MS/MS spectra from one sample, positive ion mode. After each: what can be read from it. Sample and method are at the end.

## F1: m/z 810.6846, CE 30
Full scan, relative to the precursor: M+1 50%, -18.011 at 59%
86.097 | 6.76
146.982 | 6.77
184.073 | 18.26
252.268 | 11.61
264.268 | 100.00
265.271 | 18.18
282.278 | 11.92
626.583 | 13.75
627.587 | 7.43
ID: HexCer 18:1;O2/24:1, C48H91NO8, [M+H]+; hexosylceramide by its class-specific fragments. tR 1143 s.

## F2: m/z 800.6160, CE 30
69.071 | 3.10
81.070 | 3.36
83.086 | 3.70
86.097 | 4.81 (C5H12N+)
95.086 | 3.91
184.073 | 100.00 (C5H15NO4P+)
185.076 | 4.53
264.268 | 3.07
659.596 | 5.47 (C43H79O4+)
660.599 | 3.31
ID: Composition C45H87NO8P+; not identified further. Class: Glycerophospholipids. tR 1144 s.

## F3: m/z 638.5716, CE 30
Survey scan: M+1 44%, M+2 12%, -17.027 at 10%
55.055 | 5.11 (C4H7+)
57.034 | 5.40 (C3H5O+)
57.071 | 12.77 (C4H9+)
67.055 | 9.25 (C5H7+)
69.071 | 16.22 (C5H9+)
71.086 | 9.69 (C5H11+)
81.070 | 23.10 (C6H9+)
83.086 | 21.89 (C6H11+)
85.102 | 8.17 (C6H13+)
93.070 | 5.46 (C7H9+)
95.086 | 26.44 (C7H11+)
97.101 | 16.70 (C7H13+)
107.086 | 4.66 (C8H11+)
109.101 | 15.76 (C8H13+)
111.117 | 9.67 (C8H15+)
121.101 | 15.17 (C9H13+)
123.117 | 8.58
125.132 | 3.36
135.117 | 13.85 (C10H15+)
137.132 | 4.47 (C10H17+)
149.132 | 6.52 (C11H17+)
163.148 | 4.38 (C12H19+)
165.163 | 3.22
247.242 | 6.98 (C18H31+)
265.252 | 9.69
313.273 | 4.27
337.273 | 5.72 (C21H37O3+)
339.289 | 100.00
340.292 | 24.32
341.305 | 14.01 (C21H41O3+)
603.534 | 13.05 (C39H71O4+)
604.539 | 7.52
ID: DG 18:1_18:1, C39H72O5, [M+NH4]+; diacylglycerol by its class-specific fragments. tR 1145 s.

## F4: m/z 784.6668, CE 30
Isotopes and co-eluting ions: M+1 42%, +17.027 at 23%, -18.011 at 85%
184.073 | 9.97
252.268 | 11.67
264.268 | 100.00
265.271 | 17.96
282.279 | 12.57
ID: Fragments are those of a hexosylceramide. Mass fits HexCer 18:1;O2/22:0, C46H89NO8, as [M+H]+. tR 1145 s.

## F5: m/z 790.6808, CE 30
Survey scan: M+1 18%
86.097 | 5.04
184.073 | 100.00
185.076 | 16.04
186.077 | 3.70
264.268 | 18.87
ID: Not annotated. tR 1146 s.

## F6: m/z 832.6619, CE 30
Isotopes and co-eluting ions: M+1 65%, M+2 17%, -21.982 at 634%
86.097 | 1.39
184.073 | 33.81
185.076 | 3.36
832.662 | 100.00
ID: Unassigned. tR 1147 s.

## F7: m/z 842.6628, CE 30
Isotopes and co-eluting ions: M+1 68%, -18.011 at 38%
86.097 | 5.17 (C5H12N+)
184.073 | 100.00 (C5H15NO4P+)
185.076 | 7.37
ID: [M+H]+ of PC 40:2, C48H92NO8P (rule-based lipid annotation). Sum composition; the individual chains are not resolved. tR 1148 s.

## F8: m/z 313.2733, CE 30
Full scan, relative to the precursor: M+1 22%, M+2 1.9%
55.055 | 8.45 (C4H7+)
57.034 | 36.18 (C3H5O+)
57.071 | 100.00 (C4H9+)
58.074 | 5.77
67.055 | 13.84 (C5H7+)
69.071 | 22.69 (C5H9+)
71.086 | 89.99 (C5H11+)
72.090 | 5.20
81.070 | 28.59 (C6H9+)
83.086 | 29.42 (C6H11+)
85.102 | 62.01 (C6H13+)
86.105 | 5.73
89.060 | 7.65
95.086 | 54.10 (C7H11+)
96.089 | 4.21
97.101 | 16.53 (C7H13+)
99.117 | 5.14 (C7H15+)
103.076 | 7.18 (C5H11O2+)
109.101 | 26.56 (C8H13+)
110.105 | 3.43
111.117 | 4.73 (C8H15+)
117.091 | 3.56
123.117 | 11.18
137.132 | 5.55 (C10H17+)
239.236 | 3.97
257.247 | 14.87
275.257 | 3.38
313.273 | 78.71 (C19H37O3+ precursor)
ID: Composition C19H37O3+; not identified further. Class: Glycerolipids. Possibly formed in the source. tR 1151 s.

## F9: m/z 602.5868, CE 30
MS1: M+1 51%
57.071 | 3.60
67.055 | 3.21
69.071 | 3.87
81.070 | 4.91 (C6H9+)
83.086 | 3.87
95.086 | 6.67 (C7H11+)
97.102 | 3.39
109.101 | 4.55 (C8H13+)
121.101 | 3.16
236.237 | 14.53 (C16H30N+)
250.252 | 11.05 (C17H32N+)
252.268 | 6.09
262.252 | 100.00
263.256 | 19.89
264.268 | 47.85
280.263 | 14.33
281.267 | 3.16
282.279 | 7.01 (C18H36NO+)
ID: Level 3: Cer 40:2;O2 | C40H77NO3 | [M+H-H2O]+. tR 1152 s.

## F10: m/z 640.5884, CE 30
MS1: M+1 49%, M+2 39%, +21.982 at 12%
55.055 | 11.61 (C4H7+)
57.034 | 14.69 (C3H5O+)
57.071 | 58.98 (C4H9+)
60.045 | 9.33 (C2H6NO+)
67.055 | 18.27 (C5H7+)
69.071 | 37.35 (C5H9+)
71.086 | 53.08 (C5H11+)
81.070 | 42.65 (C6H9+)
83.086 | 48.61 (C6H11+)
85.102 | 39.21 (C6H13+)
95.086 | 64.99 (C7H11+)
96.089 | 5.48
97.101 | 49.61 (C7H13+)
99.081 | 5.45 (C6H11O+)
107.086 | 6.74 (C8H11+)
109.101 | 47.75 (C8H13+)
111.117 | 21.06 (C8H15+)
121.101 | 18.62 (C9H13+)
123.117 | 25.83
125.132 | 6.72 (C9H17+)
135.117 | 17.87 (C10H15+)
137.132 | 11.16 (C10H17+)
149.132 | 8.95 (C11H17+)
163.148 | 5.40 (C12H19+)
239.236 | 7.62 (C16H31O+)
265.252 | 9.99
313.273 | 82.91
314.276 | 18.35
339.289 | 100.00
340.292 | 28.03
341.304 | 84.23 (C21H41O3+)
342.307 | 22.69
367.320 | 53.08
368.323 | 15.15
605.549 | 34.16
606.553 | 12.73
ID: diacylglycerol; DG 36:1; C39H74O5; [M+NH4]+. tR 1153 s.

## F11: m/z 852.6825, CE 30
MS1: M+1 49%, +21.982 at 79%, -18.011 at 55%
86.097 | 5.69 (C5H12N+)
184.073 | 100.00 (C5H15NO4P+)
185.076 | 5.38
ID: ether phosphatidylcholine; PC O-42:4; C50H94NO7P; [M+H]+. tR 1154 s.

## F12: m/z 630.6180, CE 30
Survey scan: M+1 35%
55.055 | 7.24 (C4H7+)
57.071 | 11.11 (C4H9+)
67.055 | 11.72 (C5H7+)
69.071 | 19.10 (C5H9+)
71.086 | 6.81 (C5H11+)
81.070 | 20.01 (C6H9+)
83.086 | 18.70 (C6H11+)
85.102 | 5.78 (C6H13+)
93.070 | 4.38 (C7H9+)
95.086 | 25.29 (C7H11+)
97.101 | 16.91 (C7H13+)
107.086 | 4.81 (C8H11+)
109.101 | 16.56 (C8H13+)
111.117 | 6.34 (C8H15+)
121.101 | 9.98 (C9H13+)
123.117 | 6.79
135.117 | 9.10 (C10H15+)
149.132 | 4.43 (C11H17+)
252.268 | 11.18
262.252 | 11.25
264.268 | 100.00
265.271 | 16.19
282.278 | 14.06
ID: Head-group and chain ions give ceramide: Cer 18:1;O2/24:1, C42H81NO3, [M+H-H2O]+. tR 1161 s.

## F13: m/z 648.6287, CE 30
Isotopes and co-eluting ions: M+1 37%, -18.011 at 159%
57.071 | 4.26 (C4H9+)
60.045 | 5.76 (C2H6NO+)
69.071 | 5.24 (C5H9+)
71.086 | 3.55
81.070 | 6.07 (C6H9+)
83.086 | 5.85 (C6H11+)
95.086 | 6.60 (C7H11+)
97.102 | 4.78 (C7H13+)
109.101 | 4.81 (C8H13+)
121.101 | 3.45
135.117 | 3.11
252.268 | 11.54
262.252 | 8.14
264.268 | 100.00
265.271 | 18.65
282.278 | 17.77
283.282 | 3.33
ID: ceramide; Cer 18:1;O2/24:1; C42H81NO3; [M+H]+. tR 1161 s.

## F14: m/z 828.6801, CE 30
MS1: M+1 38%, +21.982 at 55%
86.097 | 5.26 (C5H12N+)
184.073 | 100.00 (C5H15NO4P+)
185.076 | 5.43
264.268 | 4.75
ID: Lipid: PC O-40:2 (C48H94NO7P, [M+H]+). tR 1162 s.

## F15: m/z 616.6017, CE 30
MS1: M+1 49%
57.071 | 11.38 (C4H9+)
67.055 | 3.11
69.071 | 7.60 (C5H9+)
71.086 | 7.09 (C5H11+)
81.070 | 6.28 (C6H9+)
83.086 | 8.20 (C6H11+)
85.102 | 5.48 (C6H13+)
93.070 | 3.44
95.086 | 10.30 (C7H11+)
97.101 | 7.11 (C7H13+)
109.101 | 7.93 (C8H13+)
111.117 | 4.16 (C8H15+)
121.101 | 4.01 (C9H13+)
123.117 | 5.56
137.132 | 3.59
238.252 | 5.26
248.237 | 3.13
250.252 | 54.93 (C17H32N+)
251.256 | 8.72
252.269 | 9.70 (C17H34N+)
262.252 | 100.00
263.256 | 17.52
264.268 | 68.75 (C18H34N+)
265.271 | 11.02
268.263 | 6.05
280.263 | 13.98
282.278 | 9.81
ID: Lipid: Cer 41:2;O2 (C41H79NO3, [M+H-H2O]+). Sum composition; the individual chains are not resolved. tR 1164 s.

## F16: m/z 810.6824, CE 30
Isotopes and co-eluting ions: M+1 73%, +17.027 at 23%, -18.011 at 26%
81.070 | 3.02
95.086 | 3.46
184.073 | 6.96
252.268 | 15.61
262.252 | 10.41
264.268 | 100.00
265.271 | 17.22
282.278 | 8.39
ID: Fragments are those of a hexosylceramide. Mass fits HexCer 18:1;O2/24:1, C48H91NO8, as [M+H]+. tR 1166 s.

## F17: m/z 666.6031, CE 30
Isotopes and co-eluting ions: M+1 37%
55.055 | 5.15 (C4H7+)
57.034 | 7.38 (C3H5O+)
57.071 | 26.68 (C4H9+)
67.055 | 10.56 (C5H7+)
69.071 | 17.94 (C5H9+)
71.086 | 25.05 (C5H11+)
81.070 | 26.25 (C6H9+)
83.086 | 19.43 (C6H11+)
85.102 | 19.34 (C6H13+)
93.070 | 4.87 (C7H9+)
95.086 | 34.57 (C7H11+)
97.065 | 4.97 (C6H9O+)
97.101 | 18.95 (C7H13+)
99.117 | 4.14 (C7H15+)
107.086 | 5.89 (C8H11+)
109.101 | 25.51 (C8H13+)
111.117 | 10.69 (C8H15+)
121.101 | 9.76 (C9H13+)
123.117 | 13.88
133.101 | 5.11 (C10H13+)
135.117 | 7.03 (C10H15+)
137.132 | 7.53 (C10H17+)
161.132 | 5.83 (C12H17+)
175.148 | 4.67 (C13H19+)
264.268 | 9.43 (C18H34N+)
273.257 | 6.39 (C20H33+)
285.278 | 5.33
339.289 | 10.01
341.304 | 100.00
342.308 | 23.36
365.304 | 26.56
366.308 | 5.37
367.320 | 7.22
499.333 | 3.96
555.395 | 18.95
631.564 | 7.32
ID: diacylglycerol; DG 18:0_20:2; C41H76O5; [M+NH4]+. Double-bond positions are not determined. tR 1169 s.

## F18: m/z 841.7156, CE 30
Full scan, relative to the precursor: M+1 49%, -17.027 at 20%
86.097 | 5.77 (C5H12N+)
184.073 | 100.00 (C5H15NO4P+)
185.076 | 4.34
264.268 | 4.56
265.271 | 3.09
ID: sphingomyelin; SM 44:2;O2; C49H97N2O6P; [M+H]+. tR 1171 s.

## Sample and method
Species: Cricetulus griseus
Acquired on: Thermo Q Exactive Orbitrap
Material: Golgi membrane from CHO cells
Extract: acidified chloroform/methanol (1:2)
Run details: Golgi membrane sample; chromatography: Reversed phase; ACQUITY BEH C8 column (2.1 × 100 mm, 1.7 µm)
Project: Analysis of short chain phosphatidylcholine (PC) on the Golgi membrane
Repository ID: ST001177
